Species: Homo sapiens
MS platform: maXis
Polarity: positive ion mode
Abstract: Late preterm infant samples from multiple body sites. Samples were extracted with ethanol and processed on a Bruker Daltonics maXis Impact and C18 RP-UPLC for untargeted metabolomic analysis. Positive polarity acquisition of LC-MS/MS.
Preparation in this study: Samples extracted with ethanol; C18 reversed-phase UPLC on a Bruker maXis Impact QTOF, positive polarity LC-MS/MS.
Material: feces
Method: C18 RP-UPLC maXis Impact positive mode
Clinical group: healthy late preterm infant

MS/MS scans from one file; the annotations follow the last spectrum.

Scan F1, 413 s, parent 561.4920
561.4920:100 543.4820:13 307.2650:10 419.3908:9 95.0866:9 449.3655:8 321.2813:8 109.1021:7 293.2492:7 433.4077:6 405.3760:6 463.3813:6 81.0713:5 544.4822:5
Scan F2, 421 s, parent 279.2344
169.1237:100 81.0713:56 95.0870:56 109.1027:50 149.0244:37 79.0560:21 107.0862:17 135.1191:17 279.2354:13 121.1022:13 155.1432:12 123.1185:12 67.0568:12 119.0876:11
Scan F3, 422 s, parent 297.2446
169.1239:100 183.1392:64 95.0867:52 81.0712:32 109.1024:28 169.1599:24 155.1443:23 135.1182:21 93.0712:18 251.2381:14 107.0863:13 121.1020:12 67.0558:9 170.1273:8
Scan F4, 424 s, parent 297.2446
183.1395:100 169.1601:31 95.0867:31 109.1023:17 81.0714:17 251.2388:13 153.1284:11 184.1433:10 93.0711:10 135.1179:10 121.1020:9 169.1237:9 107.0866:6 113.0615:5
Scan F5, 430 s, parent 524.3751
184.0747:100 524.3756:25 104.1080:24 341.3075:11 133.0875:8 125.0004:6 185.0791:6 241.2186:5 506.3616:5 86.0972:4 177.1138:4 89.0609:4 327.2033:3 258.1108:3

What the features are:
F1 (561.4920): Composition C36H65O4+; not identified further.
Peak formulas, by exact mass: 561.4920: precursor | 543.4820: C36H63O3+ (loss of H2O) | 463.3813: C29H51O4+ (loss of C7H14) | 449.3655: C28H49O4+ (loss of C8H16) | 433.4077: C29H53O2+ (loss of C7H12O2) | 419.3908: C28H51O2+ (loss of C8H14O2) | 405.3760: C27H49O2+ (loss of C9H16O2) | 321.2813: C21H37O2+ | 307.2650: C20H35O2+ | 293.2492: C19H33O2+ | 109.1021: C8H13+ | 95.0866: C7H11+ | 81.0713: C6H9+
F2 (279.2344): Composition C18H31O2+; not identified further.
Peak formulas, by exact mass: 279.2354: precursor | 169.1237: C10H17O2+ (loss of C8H14) | 155.1432: C10H19O+ (loss of C8H12O) | 123.1185: C9H15+ (loss of C9H16O2) | 121.1022: C9H13+ (loss of C9H18O2) | 119.0876: C9H11+ (loss of C9H20O2) | 109.1027: C8H13+ (loss of C10H18O2) | 107.0862: C8H11+ (loss of C10H20O2) | 95.0870: C7H11+ (loss of C11H20O2) | 81.0713: C6H9+ (loss of C12H22O2) | 79.0560: C6H7+
F3 (297.2446): Composition C18H33O3+; not identified further.
Peak formulas, by exact mass: 251.2381: C17H31O+ (loss of CH2O2) | 183.1392: C11H19O2+ (loss of C7H14O) | 169.1599: C11H21O+ (loss of C7H12O2) | 169.1239: C10H17O2+ (loss of C8H16O) | 155.1443: C10H19O+ (loss of C8H14O2) | 135.1182: C10H15+ (loss of C8H18O3) | 121.1020: C9H13+ (loss of C9H20O3) | 109.1024: C8H13+ (loss of C10H20O3) | 107.0863: C8H11+ (loss of C10H22O3) | 95.0867: C7H11+ | 93.0712: C7H9+ | 81.0712: C6H9+ | 67.0558: C5H7+
F4 (297.2446): Composition C18H33O3+; not identified further.
Peak formulas, by exact mass: 251.2388: C17H31O+ (loss of CH2O2) | 183.1395: C11H19O2+ (loss of C7H14O) | 169.1601: C11H21O+ (loss of C7H12O2) | 169.1237: C10H17O2+ (loss of C8H16O) | 153.1284: C10H17O+ (loss of C8H16O2) | 135.1179: C10H15+ (loss of C8H18O3) | 121.1020: C9H13+ (loss of C9H20O3) | 113.0615: C6H9O2+ (loss of C12H24O) | 109.1023: C8H13+ (loss of C10H20O3) | 107.0866: C8H11+ (loss of C10H22O3) | 95.0867: C7H11+ | 93.0711: C7H9+ | 81.0714: C6H9+
F5 (524.3751): Lipid: LPC 18:0 (C26H54NO7P, [M+H]+).
Peak formulas, by exact mass: 524.3756: precursor | 506.3616: C26H53NO6P+ (loss of H2O) | 341.3075: C21H41O3+ (loss of C5H14NO4P) | 241.2186: C15H29O2+ | 125.0004: C2H6O4P+ | 104.1080: C5H14NO+ | 86.0972: C5H12N+
